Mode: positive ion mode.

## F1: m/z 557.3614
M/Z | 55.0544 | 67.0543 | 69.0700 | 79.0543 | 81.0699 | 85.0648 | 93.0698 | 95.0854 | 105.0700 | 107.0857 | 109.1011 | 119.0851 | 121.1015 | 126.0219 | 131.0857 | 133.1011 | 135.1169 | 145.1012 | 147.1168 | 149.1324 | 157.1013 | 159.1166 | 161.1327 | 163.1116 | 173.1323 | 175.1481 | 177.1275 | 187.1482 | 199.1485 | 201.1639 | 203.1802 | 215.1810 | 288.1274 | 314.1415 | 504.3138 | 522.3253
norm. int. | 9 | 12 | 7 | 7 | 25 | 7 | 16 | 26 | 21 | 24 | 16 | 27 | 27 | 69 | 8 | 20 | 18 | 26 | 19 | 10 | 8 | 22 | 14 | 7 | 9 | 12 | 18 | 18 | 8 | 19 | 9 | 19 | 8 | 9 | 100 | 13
label | C4H7+ | C5H7+ | C5H9+ | C6H7+ | C6H9+ | C5H9O+ | C7H9+ | C7H11+ | C8H9+ | C8H11+ | C8H13+ | C9H11+ | C9H13+ | C2H8NO3S+ | C10H11+ | C10H13+ | C10H15+ | C11H13+ | C11H15+ | C11H17+ | C12H13+ | C12H15+ | C12H17+ | C11H15O+ | C13H17+ | C13H19+ | C12H17O+ | C14H19+ | C15H19+ | C15H21+ | C15H23+ | - | C13H22NO4S+ | C15H24NO4S+ | C29H46NO4S+ | C29H48NO5S+
Likely formula C29H49NO6S ([M+NH4]+, ion C29H53N2O6S+). Retention time: 375 s.

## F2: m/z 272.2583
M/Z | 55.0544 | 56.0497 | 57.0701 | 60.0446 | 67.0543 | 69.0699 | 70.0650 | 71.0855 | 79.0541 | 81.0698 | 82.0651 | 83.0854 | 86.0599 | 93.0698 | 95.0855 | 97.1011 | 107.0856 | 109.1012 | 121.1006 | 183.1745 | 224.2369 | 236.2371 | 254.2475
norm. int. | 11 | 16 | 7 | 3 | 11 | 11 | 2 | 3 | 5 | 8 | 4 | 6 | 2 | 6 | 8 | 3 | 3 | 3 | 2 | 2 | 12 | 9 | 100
label | C4H7+ | C3H6N+ | C4H9+ | C2H6NO+ | C5H7+ | C5H9+ | C4H8N+ | C5H11+ | C6H7+ | C6H9+ | C5H8N+ | C6H11+ | C4H8NO+ | C7H9+ | C7H11+ | C7H13+ | C8H11+ | C8H13+ | C9H13+ | - | C15H30N+ | C16H30N+ | C16H32NO+
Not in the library, but it fragments like SPB 17:1;O2 offset by -14.0157 = -CH2. Formula C16H33NO2, [M+H]+. Probably one CH2 fewer (demethylated form or lower homolog); the site is not known. The link is tentative. Retention time: 376 s.

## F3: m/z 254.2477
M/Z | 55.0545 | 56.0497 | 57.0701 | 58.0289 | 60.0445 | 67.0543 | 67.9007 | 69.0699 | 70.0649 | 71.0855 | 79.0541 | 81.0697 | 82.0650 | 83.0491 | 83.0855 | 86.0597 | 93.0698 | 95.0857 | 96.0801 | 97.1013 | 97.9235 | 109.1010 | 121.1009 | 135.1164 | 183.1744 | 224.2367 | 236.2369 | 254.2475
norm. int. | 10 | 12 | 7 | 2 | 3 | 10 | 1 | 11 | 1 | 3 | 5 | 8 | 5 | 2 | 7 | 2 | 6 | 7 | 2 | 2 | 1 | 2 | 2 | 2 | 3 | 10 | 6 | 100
label | C4H7+ | C3H6N+ | C4H9+ | C2H4NO+ | C2H6NO+ | C5H7+ | - | C5H9+ | C4H8N+ | C5H11+ | C6H7+ | C6H9+ | C5H8N+ | C5H7O+ | C6H11+ | C4H8NO+ | C7H9+ | C7H11+ | C6H10N+ | C7H13+ | - | C8H13+ | C9H13+ | - | - | C15H30N+ | C16H30N+ | C16H32NO+ (precursor)
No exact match. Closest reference: SPB 18:1;O2 ([M+H-H2O]+ 282.2791), shifted by -28.0313 (-C2H4). That gives C16H32NO+. Treat the relationship as a lead only. Co-elutes with F2, which gives this ion as a fragment: possibly formed in the source. Retention time: 376 s.

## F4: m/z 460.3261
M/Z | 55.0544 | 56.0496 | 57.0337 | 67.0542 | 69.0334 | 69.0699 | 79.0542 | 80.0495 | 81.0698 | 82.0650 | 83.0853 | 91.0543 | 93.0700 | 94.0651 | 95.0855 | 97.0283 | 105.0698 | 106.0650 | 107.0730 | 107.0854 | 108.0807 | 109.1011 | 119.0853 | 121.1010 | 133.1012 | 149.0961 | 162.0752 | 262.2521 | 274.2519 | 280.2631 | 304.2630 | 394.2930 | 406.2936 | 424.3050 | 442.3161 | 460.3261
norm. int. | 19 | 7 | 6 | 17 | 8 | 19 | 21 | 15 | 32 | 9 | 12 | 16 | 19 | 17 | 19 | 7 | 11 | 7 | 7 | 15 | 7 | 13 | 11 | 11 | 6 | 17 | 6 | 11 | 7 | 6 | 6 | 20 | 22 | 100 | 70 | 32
label | C4H7+ | C3H6N+ | C3H5O+ | C5H7+ | C4H5O+ | C5H9+ | C6H7+ | C5H6N+ | C6H9+ | C5H8N+ | C6H11+ | C7H7+ | C7H9+ | C6H8N+ | C7H11+ | C5H5O2+ | C8H9+ | C7H8N+ | - | C8H11+ | C7H10N+ | C8H13+ | C9H11+ | C9H13+ | C10H13+ | C10H13O+ | C6H12NO4+ | C18H32N+ | - | C18H34NO+ | - | - | C24H40NO4+ | C24H42NO5+ | C24H44NO6+ | C24H46NO7+ (precursor)
Ion formula C24H46NO7+; adduct and structure open. Retention time: 379 s.

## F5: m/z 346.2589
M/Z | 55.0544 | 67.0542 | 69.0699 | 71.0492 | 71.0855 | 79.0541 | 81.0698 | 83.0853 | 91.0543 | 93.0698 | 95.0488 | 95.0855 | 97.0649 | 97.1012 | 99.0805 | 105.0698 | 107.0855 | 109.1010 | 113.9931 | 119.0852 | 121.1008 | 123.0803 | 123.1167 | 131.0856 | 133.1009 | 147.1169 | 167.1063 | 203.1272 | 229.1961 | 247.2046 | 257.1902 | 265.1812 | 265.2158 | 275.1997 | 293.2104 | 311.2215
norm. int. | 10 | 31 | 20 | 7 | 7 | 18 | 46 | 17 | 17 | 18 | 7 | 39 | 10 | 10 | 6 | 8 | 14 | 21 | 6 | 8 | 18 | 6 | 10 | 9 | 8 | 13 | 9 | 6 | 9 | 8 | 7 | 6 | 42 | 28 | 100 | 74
label | C4H7+ | C5H7+ | C5H9+ | - | - | C6H7+ | C6H9+ | C6H11+ | C7H7+ | C7H9+ | - | C7H11+ | - | C7H13+ | - | C8H9+ | C8H11+ | C8H13+ | - | C9H11+ | C9H13+ | - | C9H15+ | C10H11+ | C10H13+ | C11H15+ | - | - | - | C17H27O+ | C18H25O+ | - | C17H29O2+ | C18H27O2+ | C18H29O3+ | C18H31O4+
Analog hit: alprostadil | CCCCCC(O)C=CC1C(O)CC(=O)C1CCCCCCC(=O)O | [M+NH4]+ | delta -26.0157 | -C2H2. That gives C18H32O5 ([M+NH4]+). The link is tentative. Retention time: 379 s.

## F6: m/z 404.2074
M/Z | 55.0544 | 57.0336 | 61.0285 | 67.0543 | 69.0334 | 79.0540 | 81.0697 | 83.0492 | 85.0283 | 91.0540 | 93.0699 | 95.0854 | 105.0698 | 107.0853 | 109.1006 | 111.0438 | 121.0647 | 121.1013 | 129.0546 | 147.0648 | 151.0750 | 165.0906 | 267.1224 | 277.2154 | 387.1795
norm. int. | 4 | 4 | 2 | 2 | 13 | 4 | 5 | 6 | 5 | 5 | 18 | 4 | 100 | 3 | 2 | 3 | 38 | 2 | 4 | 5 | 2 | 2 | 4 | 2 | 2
label | C4H7+ | C3H5O+ | - | - | C4H5O+ | C6H7+ | C6H9+ | C5H7O+ | C4H5O2+ | C7H7+ | C7H9+ | - | C8H9+ | - | - | - | C8H9O+ | - | - | C6H11O4+ | - | - | C14H19O5+ | - | -
Likely formula C22H26O6 ([M+NH4]+, ion C22H30NO6+). Retention time: 379 s.
Ranked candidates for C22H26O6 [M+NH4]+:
Cc1ccc(C2OC3COC(c4ccc(C)cc4)OC3C(C(O)CO)O2)cc1, p=47%
Cc1ccc(C2OCC(C(O)C(O)C3COC(c4ccc(C)cc4)O3)O2)cc1, p=9%
Cc1ccccc1C1OC2COC(c3ccccc3C)OC2C(C(O)CO)O1, p=4%
Cc1ccc(C2OCC(C3OC(c4ccc(C)cc4)OC3C(O)CO)O2)cc1, p=3%
other, p=37%

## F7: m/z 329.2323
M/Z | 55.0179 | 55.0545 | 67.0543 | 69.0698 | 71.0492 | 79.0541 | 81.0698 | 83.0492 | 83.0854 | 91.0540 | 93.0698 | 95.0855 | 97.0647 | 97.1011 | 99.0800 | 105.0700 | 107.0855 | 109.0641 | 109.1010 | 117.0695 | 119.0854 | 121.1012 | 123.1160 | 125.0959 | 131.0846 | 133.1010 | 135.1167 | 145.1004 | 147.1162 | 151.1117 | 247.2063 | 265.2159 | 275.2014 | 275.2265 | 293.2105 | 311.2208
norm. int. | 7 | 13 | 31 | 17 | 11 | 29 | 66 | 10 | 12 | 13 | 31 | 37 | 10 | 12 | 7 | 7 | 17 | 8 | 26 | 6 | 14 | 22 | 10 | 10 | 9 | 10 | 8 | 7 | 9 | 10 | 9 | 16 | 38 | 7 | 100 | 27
label | C3H3O+ | C4H7+ | C5H7+ | C5H9+ | C4H7O+ | C6H7+ | C6H9+ | C5H7O+ | C6H11+ | C7H7+ | C7H9+ | C7H11+ | C6H9O+ | C7H13+ | C6H11O+ | C8H9+ | C8H11+ | C7H9O+ | C8H13+ | C9H9+ | C9H11+ | C9H13+ | C9H15+ | C8H13O+ | C10H11+ | C10H13+ | C10H15+ | C11H13+ | C11H15+ | C10H15O+ | C17H27O+ | C17H29O2+ | C18H27O2+ | - | C18H29O3+ | C18H31O4+
Ion formula C18H33O5+; adduct and structure open. Retention time: 380 s.

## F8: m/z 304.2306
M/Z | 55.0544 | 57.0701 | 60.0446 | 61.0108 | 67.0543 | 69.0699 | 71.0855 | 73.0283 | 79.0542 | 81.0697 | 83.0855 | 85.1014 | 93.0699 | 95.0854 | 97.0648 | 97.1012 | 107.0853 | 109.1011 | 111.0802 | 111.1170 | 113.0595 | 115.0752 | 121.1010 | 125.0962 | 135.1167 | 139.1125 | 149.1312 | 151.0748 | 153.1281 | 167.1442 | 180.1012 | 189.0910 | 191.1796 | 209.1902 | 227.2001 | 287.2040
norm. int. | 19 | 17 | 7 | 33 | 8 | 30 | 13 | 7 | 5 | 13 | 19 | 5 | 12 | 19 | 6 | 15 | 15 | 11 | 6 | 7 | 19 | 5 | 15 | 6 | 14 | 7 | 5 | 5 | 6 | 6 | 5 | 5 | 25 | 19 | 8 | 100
label | C4H7+ | C4H9+ | C2H6NO+ | C2H5S+ | C5H7+ | C5H9+ | C5H11+ | C3H5O2+ | C6H7+ | C6H9+ | C6H11+ | C6H13+ | C7H9+ | C7H11+ | C6H9O+ | C7H13+ | C8H11+ | C8H13+ | C7H11O+ | C8H15+ | C6H9O2+ | C6H11O2+ | C9H13+ | C8H13O+ | C10H15+ | C9H15O+ | - | - | C10H17O+ | - | - | - | C14H23+ | C14H25O+ | C14H27O2+ | C16H31O2S+
Ion formula C16H34NO2S+; adduct and structure open. Retention time: 381 s.

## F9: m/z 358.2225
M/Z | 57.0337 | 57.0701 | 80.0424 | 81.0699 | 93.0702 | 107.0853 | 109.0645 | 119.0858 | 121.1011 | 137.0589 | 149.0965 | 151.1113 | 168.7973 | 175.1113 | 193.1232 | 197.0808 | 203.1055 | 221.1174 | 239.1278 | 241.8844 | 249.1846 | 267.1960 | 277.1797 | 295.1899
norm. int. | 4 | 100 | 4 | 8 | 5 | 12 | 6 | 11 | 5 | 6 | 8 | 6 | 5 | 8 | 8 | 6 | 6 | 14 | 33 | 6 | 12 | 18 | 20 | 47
label | - | C4H9+ | - | C6H9+ | C7H9+ | C8H11+ | C7H9O+ | C9H11+ | C9H13+ | C8H9O2+ | C10H13O+ | C10H15O+ | - | C12H15O+ | - | C10H13O4+ | - | - | C13H19O4+ | - | C16H25O2+ | C16H27O3+ | C17H25O3+ | C17H27O4+
Likely formula C18H28O6 ([M+NH4]+, ion C18H32NO6+). Retention time: 381 s.

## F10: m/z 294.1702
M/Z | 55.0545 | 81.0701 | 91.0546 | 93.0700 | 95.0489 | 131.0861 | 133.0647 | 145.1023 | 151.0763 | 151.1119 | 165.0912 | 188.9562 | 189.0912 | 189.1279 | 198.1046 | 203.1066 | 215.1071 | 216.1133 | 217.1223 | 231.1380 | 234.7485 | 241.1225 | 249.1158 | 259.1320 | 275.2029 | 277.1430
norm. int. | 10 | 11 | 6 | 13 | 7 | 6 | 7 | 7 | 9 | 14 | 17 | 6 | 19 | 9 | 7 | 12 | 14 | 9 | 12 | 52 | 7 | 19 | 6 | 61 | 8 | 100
label | C4H7+ | C6H9+ | C7H7+ | C7H9+ | C6H7O+ | C10H11+ | C9H9O+ | - | - | C10H15O+ | C10H13O2+ | - | C12H13O2+ | C13H17O+ | - | C13H15O2+ | C14H15O2+ | - | C14H17O2+ | C15H19O2+ | - | C16H17O2+ | - | C16H19O3+ | - | C16H21O4+
Likely formula C16H20O4 ([M+NH4]+, ion C16H24NO4+). Retention time: 382 s.
Ranked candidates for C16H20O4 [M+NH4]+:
CC1=C(C)C(=O)C(CCC2(C)CCC(=O)O2)=C(C)C1=O, p=24%
CC(=CCC1=C(C)C(=O)C(C)=C(C)C1=O)CCC(=O)O, p=16%
other, p=60%

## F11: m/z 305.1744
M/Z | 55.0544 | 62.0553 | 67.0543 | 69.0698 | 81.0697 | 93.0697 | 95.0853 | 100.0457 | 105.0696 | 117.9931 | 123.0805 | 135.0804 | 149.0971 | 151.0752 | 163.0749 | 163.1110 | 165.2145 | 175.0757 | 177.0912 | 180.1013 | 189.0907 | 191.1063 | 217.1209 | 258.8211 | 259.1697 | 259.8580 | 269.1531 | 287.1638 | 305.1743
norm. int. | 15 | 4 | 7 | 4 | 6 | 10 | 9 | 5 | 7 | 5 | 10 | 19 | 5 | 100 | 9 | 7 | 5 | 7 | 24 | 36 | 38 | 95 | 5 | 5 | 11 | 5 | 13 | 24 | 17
label | C4H7+ | - | C5H7+ | C5H9+ | C6H9+ | C7H9+ | C7H11+ | - | C8H9+ | - | C8H11O+ | C9H11O+ | - | C9H11O2+ | C10H11O2+ | C11H15O+ | - | C11H11O2+ | C11H13O2+ | - | C12H13O2+ | C12H15O2+ | - | - | C17H23O2+ | - | C18H21O2+ | C18H23O3+ | C18H25O4+ (precursor)
Ion formula C18H25O4+; adduct and structure open. Retention time: 384 s.

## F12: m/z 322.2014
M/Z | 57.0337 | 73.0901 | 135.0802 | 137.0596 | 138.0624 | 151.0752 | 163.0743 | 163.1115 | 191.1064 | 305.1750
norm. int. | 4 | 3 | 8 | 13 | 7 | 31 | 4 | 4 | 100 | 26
label | C3H5O+ | - | C9H11O+ | C8H9O2+ | - | C9H11O2+ | C10H11O2+ | - | C12H15O2+ | C18H25O4+
Ion formula C18H28NO4+; adduct and structure open. Retention time: 385 s.

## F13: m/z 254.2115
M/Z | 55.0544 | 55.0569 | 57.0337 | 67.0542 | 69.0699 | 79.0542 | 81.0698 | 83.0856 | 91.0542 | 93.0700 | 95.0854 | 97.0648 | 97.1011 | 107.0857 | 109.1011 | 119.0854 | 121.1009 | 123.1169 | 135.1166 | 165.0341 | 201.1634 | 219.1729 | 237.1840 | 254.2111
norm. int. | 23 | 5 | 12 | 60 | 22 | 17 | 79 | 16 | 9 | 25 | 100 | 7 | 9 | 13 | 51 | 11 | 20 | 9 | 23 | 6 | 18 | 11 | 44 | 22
label | C4H7+ | - | C3H5O+ | C5H7+ | C5H9+ | C6H7+ | C6H9+ | C6H11+ | C7H7+ | C7H9+ | C7H11+ | C6H9O+ | C7H13+ | C8H11+ | C8H13+ | C9H11+ | C9H13+ | C9H15+ | C10H15+ | - | C15H21+ | - | C15H25O2+ | C15H28NO2+ (precursor)
Ion formula C15H28NO2+; adduct and structure open. Retention time: 386 s.

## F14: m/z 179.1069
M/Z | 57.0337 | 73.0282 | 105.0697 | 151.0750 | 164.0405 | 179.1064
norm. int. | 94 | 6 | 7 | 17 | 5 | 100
label | C3H5O+ | C3H5O2+ | C8H9+ | C9H11O2+ | - | C11H15O2+ (precursor)
Likely formula C11H14O2 ([M+H]+, ion C11H15O2+). Retention time: 387 s.
Ranked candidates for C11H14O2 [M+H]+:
1-(4-ethoxyphenyl)propan-1-one, CCOc1ccc(C(=O)CC)cc1, p=19%
5-phenylvaleric acid, O=C(O)CCCCc1ccccc1, p=5%
other, p=76%

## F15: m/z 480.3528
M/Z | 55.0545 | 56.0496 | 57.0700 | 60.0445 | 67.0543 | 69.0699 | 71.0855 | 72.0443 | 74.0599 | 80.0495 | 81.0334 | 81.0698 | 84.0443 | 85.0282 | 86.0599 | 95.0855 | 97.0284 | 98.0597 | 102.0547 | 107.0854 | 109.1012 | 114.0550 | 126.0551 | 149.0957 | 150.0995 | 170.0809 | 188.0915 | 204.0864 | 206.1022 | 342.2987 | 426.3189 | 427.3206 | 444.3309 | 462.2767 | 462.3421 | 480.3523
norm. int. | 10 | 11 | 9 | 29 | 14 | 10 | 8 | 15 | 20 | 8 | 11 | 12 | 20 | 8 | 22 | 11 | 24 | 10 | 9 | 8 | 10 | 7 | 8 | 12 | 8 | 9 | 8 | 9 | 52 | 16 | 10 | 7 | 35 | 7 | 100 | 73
label | C4H7+ | C3H6N+ | C4H9+ | C2H6NO+ | C5H7+ | C5H9+ | C5H11+ | C3H6NO+ | C3H8NO+ | C5H6N+ | C5H5O+ | C6H9+ | C4H6NO+ | C4H5O2+ | C4H8NO+ | C7H11+ | C5H5O2+ | C5H8NO+ | C4H8NO2+ | C8H11+ | C8H13+ | C5H8NO2+ | C6H8NO2+ | C10H13O+ | - | C8H12NO3+ | C8H14NO4+ | C8H14NO5+ | C8H16NO5+ | C20H40NO3+ | - | - | C24H46NO6+ | - | C24H48NO7+ | C24H50NO8+ (precursor)
Ion formula C24H50NO8+; adduct and structure open. Retention time: 388 s.

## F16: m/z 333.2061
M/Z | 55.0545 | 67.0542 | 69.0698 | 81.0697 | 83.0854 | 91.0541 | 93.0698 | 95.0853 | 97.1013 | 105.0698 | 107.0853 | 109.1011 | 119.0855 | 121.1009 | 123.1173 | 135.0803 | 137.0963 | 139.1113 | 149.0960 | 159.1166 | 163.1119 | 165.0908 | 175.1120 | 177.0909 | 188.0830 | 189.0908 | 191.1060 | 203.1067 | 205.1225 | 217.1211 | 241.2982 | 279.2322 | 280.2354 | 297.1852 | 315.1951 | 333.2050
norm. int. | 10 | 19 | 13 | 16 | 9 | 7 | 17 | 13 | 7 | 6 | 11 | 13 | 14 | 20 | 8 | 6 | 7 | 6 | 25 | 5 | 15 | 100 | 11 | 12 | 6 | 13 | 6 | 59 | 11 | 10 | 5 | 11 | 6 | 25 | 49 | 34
label | C4H7+ | C5H7+ | C5H9+ | C6H9+ | C6H11+ | C7H7+ | C7H9+ | C7H11+ | C7H13+ | C8H9+ | C8H11+ | C8H13+ | C9H11+ | C9H13+ | C9H15+ | C9H11O+ | C9H13O+ | C9H15O+ | C10H13O+ | C12H15+ | C11H15O+ | C10H13O2+ | C12H15O+ | C11H13O2+ | - | C12H13O2+ | C12H15O2+ | C13H15O2+ | C13H17O2+ | - | - | - | - | C20H25O2+ | C20H27O3+ | C20H29O4+ (precursor)
Ion formula C20H29O4+; adduct and structure open. Retention time: 388 s.

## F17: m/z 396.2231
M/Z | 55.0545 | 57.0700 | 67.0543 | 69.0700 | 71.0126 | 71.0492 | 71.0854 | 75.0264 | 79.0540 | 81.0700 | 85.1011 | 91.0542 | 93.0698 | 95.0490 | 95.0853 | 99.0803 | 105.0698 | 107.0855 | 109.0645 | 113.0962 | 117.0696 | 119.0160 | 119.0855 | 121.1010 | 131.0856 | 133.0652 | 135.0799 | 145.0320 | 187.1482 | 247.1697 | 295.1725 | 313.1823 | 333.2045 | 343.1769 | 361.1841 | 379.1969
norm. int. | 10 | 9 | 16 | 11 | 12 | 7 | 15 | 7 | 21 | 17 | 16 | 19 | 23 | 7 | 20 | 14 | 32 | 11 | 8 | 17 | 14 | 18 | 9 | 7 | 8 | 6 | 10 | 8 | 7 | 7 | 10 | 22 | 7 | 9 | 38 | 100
label | C4H7+ | C4H9+ | C5H7+ | C5H9+ | C3H3O2+ | C4H7O+ | C5H11+ | - | C6H7+ | C6H9+ | C6H13+ | C7H7+ | C7H9+ | C6H7O+ | C7H11+ | C6H11O+ | C8H9+ | C8H11+ | C7H9O+ | C7H13O+ | C9H9+ | - | C9H11+ | C9H13+ | C10H11+ | C9H9O+ | C9H11O+ | - | C14H19+ | C16H23O2+ | - | - | - | - | C17H29O8+ | C17H31O9+
C17H34NO9+ fits the precursor and fragments; [M+NH4]+ of C17H30O9. Structure not assigned. Retention time: 389 s.

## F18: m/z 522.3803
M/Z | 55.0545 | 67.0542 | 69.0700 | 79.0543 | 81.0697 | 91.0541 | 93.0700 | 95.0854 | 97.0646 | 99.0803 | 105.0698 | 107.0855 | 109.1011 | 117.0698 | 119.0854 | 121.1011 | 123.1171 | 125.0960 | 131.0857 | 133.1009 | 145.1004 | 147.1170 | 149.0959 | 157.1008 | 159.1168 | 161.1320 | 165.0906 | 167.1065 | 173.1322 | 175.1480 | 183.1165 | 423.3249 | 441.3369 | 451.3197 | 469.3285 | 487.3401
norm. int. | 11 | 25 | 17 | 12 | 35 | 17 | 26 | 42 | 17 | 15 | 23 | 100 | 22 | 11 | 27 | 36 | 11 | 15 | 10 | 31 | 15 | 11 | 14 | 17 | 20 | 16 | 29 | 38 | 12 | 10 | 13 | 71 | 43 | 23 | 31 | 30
label | C4H7+ | C5H7+ | C5H9+ | C6H7+ | C6H9+ | C7H7+ | C7H9+ | C7H11+ | C6H9O+ | C6H11O+ | C8H9+ | C8H11+ | C8H13+ | C9H9+ | C9H11+ | C9H13+ | C9H15+ | C8H13O+ | C10H11+ | C10H13+ | C11H13+ | C11H15+ | C10H13O+ | C12H13+ | C12H15+ | C12H17+ | C10H13O2+ | C10H15O2+ | C13H17+ | C13H19+ | C14H15+ | C29H43O2+ | C29H45O3+ | C30H43O3+ | - | C30H47O5+
Likely formula C30H48O6 ([M+NH4]+, ion C30H52NO6+). Retention time: 389 s.

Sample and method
Organism or sample type: Mus musculus
Acquired on: Q Exactive
Study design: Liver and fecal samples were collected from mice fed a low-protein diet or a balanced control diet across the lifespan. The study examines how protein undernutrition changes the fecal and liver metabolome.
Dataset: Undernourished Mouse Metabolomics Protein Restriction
